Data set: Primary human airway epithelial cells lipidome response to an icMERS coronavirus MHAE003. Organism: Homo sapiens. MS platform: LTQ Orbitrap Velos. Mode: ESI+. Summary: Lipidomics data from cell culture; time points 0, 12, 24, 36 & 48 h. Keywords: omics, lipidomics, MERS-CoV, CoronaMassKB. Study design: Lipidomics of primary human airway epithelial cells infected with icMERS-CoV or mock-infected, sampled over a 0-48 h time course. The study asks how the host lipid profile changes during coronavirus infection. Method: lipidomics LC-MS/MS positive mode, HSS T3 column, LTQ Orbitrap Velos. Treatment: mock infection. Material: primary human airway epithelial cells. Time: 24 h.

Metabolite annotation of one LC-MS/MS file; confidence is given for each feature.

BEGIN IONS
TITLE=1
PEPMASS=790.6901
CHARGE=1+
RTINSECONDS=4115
521.4567 100 C33H61O4+
519.4404 47 C33H59O4+
545.4562 37 C35H61O4+
95.0857 26 C7H11+
547.4722 25 C35H63O4+
549.4868 20 C35H65O4+
109.1013 20 C8H13+
121.1012 15 C9H13+
237.2212 15 C16H29O+
135.1169 14 C10H15+
491.4089 13 C31H55O4+
123.1170 12 C9H15+
493.4251 10 C31H57O4+
184.0734 10
211.2058 10 C14H27O+
97.1013 10 C7H13+
311.2582 8 C19H35O3+
285.2428 8 C17H33O3+
149.1326 8 C11H17+
219.2109 8 C16H27+
517.4252 7 C33H57O4+
573.4880 7 C37H65O4+
137.1326 6 C10H17+
111.1171 6 C8H15+
107.0856 6 C8H11+
605.5505 6 C39H73O4+
575.5036 6 C37H67O4+
133.1014 5 C10H13+
93.0701 5 C7H9+
119.0856 5 C9H11+
217.1952 5 C16H25+
265.2534 4 C18H33O+
495.4407 4 C31H59O4+
235.2054 4 C16H27O+
163.1481 4
283.2268 3
END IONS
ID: triacylglycerol; TG 46:3; C49H88O6; [M+NH4]+.

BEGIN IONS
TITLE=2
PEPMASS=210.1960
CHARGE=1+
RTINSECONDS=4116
153.1384 100 C9H17N2+
138.1275 35 C9H16N+
98.0964 20 C6H12N+
113.1073 11 C6H13N2+
210.1944 10 precursor
193.1695 7 C12H21N2+
96.0808 6 C6H10N+
150.0910 5
148.1121 5
150.1276 4 C10H16N+
164.1069 3
168.1376 3
192.1378 3
152.1069 2
149.1203 2
END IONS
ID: C12H24N3+; most likely C12H23N3 as [M+H]+. No structure assigned. Estimated probability 0.85.

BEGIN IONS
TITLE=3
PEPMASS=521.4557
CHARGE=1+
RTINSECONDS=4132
95.0856 100 C7H11+
521.4561 98 precursor
109.1012 66 C8H13+
121.1011 42 C9H13+
97.1012 41 C7H13+
135.1168 38 C10H15+
123.1168 36 C9H15+
111.1169 24 C8H15+
237.2211 21 C16H29O+
137.1324 20 C10H17+
211.2053 18 C14H27O+
149.1323 18 C11H17+
219.2104 12 C16H27+
107.0855 11 C8H11+
93.0699 11 C7H9+
183.1739 7 C12H23O+
163.1479 7 C12H19+
265.2531 6 C18H33O+
151.1481 5 C11H19+
111.0805 5 C7H11O+
99.0804 5 C6H11O+
193.1946 4 C14H25+
139.1117 4 C9H15O+
264.2684 4
153.1274 4
97.0650 3
125.1324 3
125.0961 3
177.1638 3
285.2430 3
191.1789 3
247.2423 3
165.1632 2
167.1431 2
END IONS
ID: Ion formula C33H61O4+; adduct and structure open. Class: Glycerolipids. Estimated probability 1.00.

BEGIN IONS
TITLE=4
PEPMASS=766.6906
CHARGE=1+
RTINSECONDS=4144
495.4405 100 C31H59O4+
521.4561 94 C33H61O4+
493.4242 61 C31H57O4+
549.4871 39 C35H65O4+
523.4711 28 C33H63O4+
95.0856 26 C7H11+
109.1012 21 C8H13+
467.4091 21 C29H55O4+
285.2422 18 C17H33O3+
123.1168 16 C9H15+
211.2054 15 C14H27O+
121.1011 13 C9H13+
577.5193 11 C37H69O4+
135.1168 11 C10H15+
97.1012 10 C7H13+
237.2209 10 C16H29O+
219.2105 10 C16H27+
313.2733 9 C19H37O3+
239.2368 8 C16H31O+
137.1326 8 C10H17+
183.1742 8 C12H23O+
111.1168 5 C8H15+
257.2112 5 C15H29O3+
111.0804 5 C7H11O+
149.1323 5 C11H17+
465.3930 4 C29H53O4+
551.5043 4
605.5490 3
209.1903 3
265.2530 3
151.1485 2
107.0854 2
191.1794 2
155.1423 2
93.0699 2
END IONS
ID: [M+NH4]+ of TG 44:1, C47H88O6 (rule-based lipid annotation).

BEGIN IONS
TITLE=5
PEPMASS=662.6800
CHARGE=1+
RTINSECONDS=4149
340.3571 100 C22H46NO+
662.6758 30 precursor
323.3303 5 C22H43O+
644.6704 5 C44H86NO+
109.1012 3
95.0855 3
97.1012 3
356.3884 3
123.1166 2
END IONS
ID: Ion formula C44H88NO2+; adduct and structure open. Estimated probability 0.98.

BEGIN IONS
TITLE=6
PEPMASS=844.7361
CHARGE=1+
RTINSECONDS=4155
573.4868 100 C37H65O4+
547.4716 70 C35H63O4+
184.0731 28
95.0856 21 C7H11+
237.2210 20 C16H29O+
121.1012 17 C9H13+
135.1167 16 C10H15+
109.1012 12 C8H13+
545.4556 11 C35H61O4+
311.2575 10 C19H35O3+
601.5178 10 C39H69O4+
123.1167 10 C9H15+
97.1013 9 C7H13+
149.1323 8 C11H17+
137.1323 8 C10H17+
263.2368 7 C18H31O+
219.2105 7 C16H27+
245.2259 6 C18H29+
107.0855 5 C8H11+
575.5020 5 C37H67O4+
93.0698 5 C7H9+
111.1168 4
163.1482 4
147.1165 3
133.1014 3
185.0762 3
519.4405 2
337.2749 2
161.1326 2
177.1634 2
139.1122 2
209.1891 2
151.1478 2
111.0804 2
END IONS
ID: Level 3: TG 50:4 | C53H94O6 | [M+NH4]+.

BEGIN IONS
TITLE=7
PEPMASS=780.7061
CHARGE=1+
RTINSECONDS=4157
535.4716 100 C34H63O4+
509.4560 92 C32H61O4+
521.4565 74 C33H61O4+
95.0857 58 C7H11+
481.4247 52 C30H57O4+
549.4873 46 C35H65O4+
109.1013 41 C8H13+
507.4409 36 C32H59O4+
123.1169 27 C9H15+
563.5034 25 C36H67O4+
97.1013 23 C7H13+
495.4413 18 C31H59O4+
121.1012 16 C9H13+
211.2055 16 C14H27O+
135.1169 15 C10H15+
137.1325 14 C10H17+
237.2213 14 C16H29O+
111.1168 14 C8H15+
537.4879 13 C34H65O4+
493.4243 12 C31H57O4+
265.2527 8 C18H33O+
285.2421 8 C17H33O3+
151.1482 7 C11H19+
149.1325 7 C11H17+
577.5198 7 C37H69O4+
225.2212 6 C15H29O+
219.2109 6 C16H27+
299.2581 6 C18H35O3+
239.2371 5 C16H31O+
197.1897 5 C13H25O+
146.9819 5
523.4737 4 C33H63O4+
183.1740 4 C12H23O+
111.0806 4 C7H11O+
179.1798 4
313.2737 4
END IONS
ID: [M+NH4]+ of TG 45:1, C48H90O6 (rule-based lipid annotation).

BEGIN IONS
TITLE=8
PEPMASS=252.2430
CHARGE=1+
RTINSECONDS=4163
140.1433 100 C9H18N+
153.1385 48 C9H17N2+
252.2435 20 precursor
195.1853 15 C12H23N2+
180.1744 14 C12H22N+
138.1277 7 C9H16N+
155.1541 5 C9H19N2+
98.0965 4
113.1072 2
END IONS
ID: C15H30N3+; most likely C15H29N3 as [M+H]+. No structure assigned. Estimated probability 0.98.
